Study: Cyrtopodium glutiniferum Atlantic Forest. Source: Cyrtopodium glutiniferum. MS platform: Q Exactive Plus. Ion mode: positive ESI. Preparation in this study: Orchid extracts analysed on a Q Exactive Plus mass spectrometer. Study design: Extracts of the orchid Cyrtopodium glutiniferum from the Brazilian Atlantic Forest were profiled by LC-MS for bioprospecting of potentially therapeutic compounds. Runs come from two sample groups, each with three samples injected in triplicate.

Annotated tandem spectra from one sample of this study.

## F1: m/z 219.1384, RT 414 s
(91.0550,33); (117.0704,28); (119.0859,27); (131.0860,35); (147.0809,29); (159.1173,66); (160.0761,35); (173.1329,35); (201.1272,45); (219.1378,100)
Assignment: The ion is C14H19O2+. Estimated probability 1.00.
Fragment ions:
91.0550 = C7H7+
117.0704 = C9H9+
119.0859 = C9H11+
131.0860 = C10H11+
147.0809 = C10H11O+
159.1173 = C12H15+
173.1329 = C13H17+
219.1378 = C14H19O2+ (precursor)

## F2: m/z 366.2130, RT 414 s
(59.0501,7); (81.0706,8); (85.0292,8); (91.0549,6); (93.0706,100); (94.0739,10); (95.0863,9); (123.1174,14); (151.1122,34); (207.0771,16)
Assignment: C16H32NO8+; most likely C16H28O8 as [M+NH4]+. No structure assigned. Class: Prenol lipids. Estimated probability 0.99.
Fragment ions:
59.0501 = C3H7O+
81.0706 = C6H9+
85.0292 = C4H5O2+
91.0549 = C7H7+
93.0706 = C7H9+
95.0863 = C7H11+
123.1174 = C9H15+
151.1122 = C10H15O+

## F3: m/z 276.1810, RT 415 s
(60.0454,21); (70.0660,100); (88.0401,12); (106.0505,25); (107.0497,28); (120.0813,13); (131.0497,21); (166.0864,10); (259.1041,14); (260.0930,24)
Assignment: C13H26NO5+; most likely C13H25NO5 as [M+H]+. No structure assigned. Estimated probability 0.98.
Fragment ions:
60.0454 = C2H6NO+
70.0660 = C4H8N+
88.0401 = C3H6NO2+
106.0505 = C3H8NO3+
107.0497 = C7H7O+
120.0813 = C8H10N+
131.0497 = C9H7O+

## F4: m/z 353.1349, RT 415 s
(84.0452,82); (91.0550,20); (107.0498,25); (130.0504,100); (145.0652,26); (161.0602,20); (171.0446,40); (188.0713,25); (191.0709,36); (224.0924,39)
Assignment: C16H21N2O7+; most likely C16H20N2O7 as [M+H]+. No structure assigned. Class: Carboxylic acids and derivatives. Estimated probability 0.99.
Fragment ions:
84.0452 = C4H6NO+
91.0550 = C7H7+
107.0498 = C7H7O+
130.0504 = C5H8NO3+
145.0652 = C10H9O+
161.0602 = C10H9O2+
171.0446 = C11H7O2+
188.0713 = C11H10NO2+
191.0709 = C11H11O3+
224.0924 = C11H14NO4+

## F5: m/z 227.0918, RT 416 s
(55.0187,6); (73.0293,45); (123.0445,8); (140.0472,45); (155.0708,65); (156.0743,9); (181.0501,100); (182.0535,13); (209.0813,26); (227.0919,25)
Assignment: The ion is C11H15O5+. Class: Organooxygen compounds. Estimated probability 1.00.
Fragment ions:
55.0187 = C3H3O+
73.0293 = C3H5O2+
123.0445 = C7H7O2+
140.0472 = C7H8O3+•
155.0708 = C8H11O3+
181.0501 = C9H9O4+
209.0813 = C11H13O4+
227.0919 = C11H15O5+ (precursor)

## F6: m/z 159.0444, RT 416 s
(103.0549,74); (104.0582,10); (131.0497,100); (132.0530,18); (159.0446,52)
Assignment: The ion is C10H7O2+. Estimated probability 1.00.
Fragment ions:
103.0549 = C8H7+
131.0497 = C9H7O+
159.0446 = C10H7O2+ (precursor)

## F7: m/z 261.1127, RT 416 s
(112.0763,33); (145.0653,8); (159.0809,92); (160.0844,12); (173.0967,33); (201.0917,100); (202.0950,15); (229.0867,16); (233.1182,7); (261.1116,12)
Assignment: The ion is C15H17O4+. Estimated probability 0.97.
Fragment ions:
145.0653 = C10H9O+
159.0809 = C11H11O+
173.0967 = C12H13O+
201.0917 = C13H13O2+
229.0867 = C14H13O3+
233.1182 = C14H17O3+
261.1116 = C15H17O4+ (precursor)

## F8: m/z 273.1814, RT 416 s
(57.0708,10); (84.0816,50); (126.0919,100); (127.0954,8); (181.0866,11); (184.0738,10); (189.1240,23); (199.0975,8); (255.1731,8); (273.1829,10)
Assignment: C13H25N2O4+; most likely C13H24N2O4 as [M+H]+. No structure assigned. Class: Carboxylic acids and derivatives. Estimated probability 0.96.
Ranked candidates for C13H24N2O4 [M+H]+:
CCCCC(=O)NC(CCCCNC(C)=O)C(=O)O (in silico) 0.15
2-acetamido-6-(pentanoylamino)hexanoic acid, CCCCC(=O)NCCCCC(NC(C)=O)C(=O)O 0.10
CC(=O)NCCCCC(NC(=O)CC(C)C)C(=O)O (in silico) 0.03
not listed 0.72
Fragment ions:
57.0708 = C4H9+
84.0816 = C5H10N+
126.0919 = C7H12NO+
181.0866 = C10H13O3+
189.1240 = C8H17N2O3+
199.0975 = C10H15O4+
273.1829 = C13H25N2O4+ (precursor)
